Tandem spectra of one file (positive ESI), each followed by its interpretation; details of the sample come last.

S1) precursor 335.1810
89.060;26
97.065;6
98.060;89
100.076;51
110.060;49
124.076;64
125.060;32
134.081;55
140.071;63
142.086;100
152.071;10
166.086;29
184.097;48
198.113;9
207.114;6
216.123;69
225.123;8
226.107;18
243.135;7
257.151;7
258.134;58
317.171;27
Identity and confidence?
Likely formula C14H26N2O7 ([M+H]+, ion C14H27N2O7+). Retention time: 1.2 min.
Annotated peaks: m/z 317.171 C14H25N2O6+ (loss of H2O); m/z 258.134 C12H20NO5+ (loss of C2H7NO2); m/z 257.151 C12H21N2O4+ (loss of C2H6O3); m/z 243.135 C11H19N2O4+ (loss of C3H8O3); m/z 226.107 C11H16NO4+; m/z 225.123 C11H17N2O3+; m/z 216.123 C10H18NO4+; m/z 207.114 C11H15N2O2+; m/z 198.113 C10H16NO3+; m/z 184.097 C9H14NO3+; m/z 166.086 C9H12NO2+; m/z 152.071 C8H10NO2+; m/z 142.086 C7H12NO2+; m/z 140.071 C7H10NO2+; m/z 134.081 C5H12NO3+; m/z 125.060 C7H9O2+; m/z 124.076 C7H10NO+; m/z 110.060 C6H8NO+; m/z 100.076 C5H10NO+; m/z 98.060 C5H8NO+; m/z 97.065 C6H9O+; m/z 89.060 C4H9O2+

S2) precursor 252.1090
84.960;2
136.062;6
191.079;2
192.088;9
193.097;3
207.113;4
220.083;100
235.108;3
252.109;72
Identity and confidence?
Ion formula C10H14N5O3+; adduct and structure open. Retention time: 1.3 min.
Annotated peaks: m/z 252.109 C10H14N5O3+ precursor; m/z 220.083 C9H10N5O2+ (loss of CH4O); m/z 192.088 C8H10N5O+ (loss of C2H4O2); m/z 136.062 C5H6N5+

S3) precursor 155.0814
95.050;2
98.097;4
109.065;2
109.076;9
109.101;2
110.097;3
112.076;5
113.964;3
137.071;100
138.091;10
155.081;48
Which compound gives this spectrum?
Likely formula C7H10N2O2 ([M+H]+, ion C7H11N2O2+). Retention time: 1.5 min.
Annotated peaks: m/z 155.081 C7H11N2O2+ precursor; m/z 137.071 C7H9N2O+ (loss of H2O); m/z 112.076 C6H10NO+ (loss of HNCO); m/z 109.076 C6H9N2+ (loss of CH2O2)

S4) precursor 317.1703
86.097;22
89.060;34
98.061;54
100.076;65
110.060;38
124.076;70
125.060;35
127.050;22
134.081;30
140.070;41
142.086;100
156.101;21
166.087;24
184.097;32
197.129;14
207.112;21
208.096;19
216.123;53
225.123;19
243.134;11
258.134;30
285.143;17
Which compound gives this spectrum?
Ion formula C14H25N2O6+; adduct and structure open. Retention time: 1.5 min.
Annotated peaks: m/z 258.134 C12H20NO5+ (loss of C2H5NO); m/z 243.134 C11H19N2O4+ (loss of C3H6O2); m/z 225.123 C11H17N2O3+ (loss of C3H8O3); m/z 216.123 C10H18NO4+; m/z 208.096 C11H14NO3+; m/z 207.112 C11H15N2O2+; m/z 197.129 C10H17N2O2+; m/z 184.097 C9H14NO3+; m/z 166.087 C9H12NO2+; m/z 156.101 C8H14NO2+; m/z 142.086 C7H12NO2+; m/z 140.070 C7H10NO2+; m/z 134.081 C5H12NO3+; m/z 127.050 C5H7N2O2+; m/z 125.060 C7H9O2+; m/z 124.076 C7H10NO+; m/z 110.060 C6H8NO+; m/z 100.076 C5H10NO+; m/z 98.061 C5H8NO+; m/z 89.060 C4H9O2+; m/z 86.097 C5H12N+

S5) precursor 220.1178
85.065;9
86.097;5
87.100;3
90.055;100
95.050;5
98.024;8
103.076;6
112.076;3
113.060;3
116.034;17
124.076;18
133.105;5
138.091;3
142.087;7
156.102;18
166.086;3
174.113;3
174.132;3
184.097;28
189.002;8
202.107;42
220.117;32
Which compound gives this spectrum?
Putatively pantothenic acid (C9H17NO5, [M+H]+): CC(C)(CO)C(O)C(=O)NCCC(=O)O. Retention time: 1.6 min.
Annotated peaks: m/z 220.117 C9H18NO5+ precursor; m/z 202.107 C9H16NO4+ (loss of H2O); m/z 184.097 C9H14NO3+ (loss of 2 H2O); m/z 174.113 C8H16NO3+ (loss of CH2O2); m/z 166.086 C9H12NO2+ (loss of 3 H2O); m/z 156.102 C8H14NO2+ (loss of CH2O2 + H2O); m/z 142.087 C7H12NO2+ (loss of C2H6O3); m/z 124.076 C7H10NO+ (loss of C2H8O4); m/z 116.034 C4H6NO3+ from *C(=O)NCCC(=O)O; m/z 113.060 C6H9O2+; m/z 103.076 C5H11O2+ from *C(O)C(C)(C)CO; m/z 98.024 C4H4NO2+; m/z 95.050 C6H7O+; m/z 90.055 C3H8NO2+; m/z 86.097 C5H12N+; m/z 85.065 C5H9O+

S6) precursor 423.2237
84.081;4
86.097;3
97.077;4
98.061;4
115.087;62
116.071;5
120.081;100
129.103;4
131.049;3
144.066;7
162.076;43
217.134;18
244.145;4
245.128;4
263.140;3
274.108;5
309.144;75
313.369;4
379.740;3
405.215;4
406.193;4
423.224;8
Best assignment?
Likely formula C20H30N4O6 ([M+H]+, ion C20H31N4O6+). Retention time: 1.9 min.
Annotated peaks: m/z 423.224 C20H31N4O6+ precursor; m/z 309.144 C15H21N2O5+; m/z 274.108 C15H16NO4+; m/z 217.134 C13H17N2O+; m/z 162.076 C6H12NO4+; m/z 144.066 C6H10NO3+; m/z 129.103 C6H13N2O+; m/z 120.081 C8H10N+; m/z 116.071 C5H10NO2+; m/z 115.087 C5H11N2O+; m/z 97.077 C5H9N2+

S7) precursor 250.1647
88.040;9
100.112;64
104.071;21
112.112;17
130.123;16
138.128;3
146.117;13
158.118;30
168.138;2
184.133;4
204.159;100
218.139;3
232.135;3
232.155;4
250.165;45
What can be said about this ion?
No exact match. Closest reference: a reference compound, CC(C)CC(NCC(O)C(O)CO)C(=O)O ([M+H]+ 236.1492), shifted by +14.0157 (+CH2). That gives C11H23NO5 ([M+H]+). The formula is firmer than the structure. Retention time: 1.9 min.
Annotated peaks: m/z 250.165 C11H24NO5+ precursor; m/z 232.155 C11H22NO4+ (loss of H2O); m/z 218.139 C10H20NO4+ (loss of CH4O); m/z 204.159 C10H22NO3+ (loss of CH2O2); m/z 168.138 C10H18NO+ (loss of CH6O4); m/z 158.118 C8H16NO2+ (loss of C3H8O3); m/z 146.117 C7H16NO2+; m/z 112.112 C7H14N+; m/z 104.071 C4H10NO2+; m/z 100.112 C6H14N+; m/z 88.040 C3H6NO2+

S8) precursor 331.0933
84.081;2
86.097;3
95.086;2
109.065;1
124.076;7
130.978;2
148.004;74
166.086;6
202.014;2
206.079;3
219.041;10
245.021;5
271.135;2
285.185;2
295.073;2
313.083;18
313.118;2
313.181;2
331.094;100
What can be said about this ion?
Likely formula C11H20N2O6S ([M+Na]+, ion C11H20N2NaO6S+). Retention time: 2.2 min.
Annotated peaks: m/z 331.094 C11H20N2NaO6S+ precursor; m/z 313.083 C11H18N2NaO5S+ (loss of H2O); m/z 245.021 C6H10N2NaO5S+ (loss of C5H10O); m/z 219.041 C5H12N2NaO4S+; m/z 166.086 C9H12NO2+; m/z 124.076 C7H10NO+

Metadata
Source given for the study: environmental samples
Mass spectrometer: Q Exactive
Study design: Coastal seawater samples from Algoa Bay, South Africa, collected in 2019, were extracted and profiled by untargeted LC-MS/MS to characterise dissolved organic matter. Runs include DOM samples, Green and Salty sample groups, blanks and pooled QCs.
Preparation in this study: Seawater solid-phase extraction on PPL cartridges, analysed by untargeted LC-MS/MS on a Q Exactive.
Extract: PPL solid-phase extraction
Material: coastal sea water DOM
Study: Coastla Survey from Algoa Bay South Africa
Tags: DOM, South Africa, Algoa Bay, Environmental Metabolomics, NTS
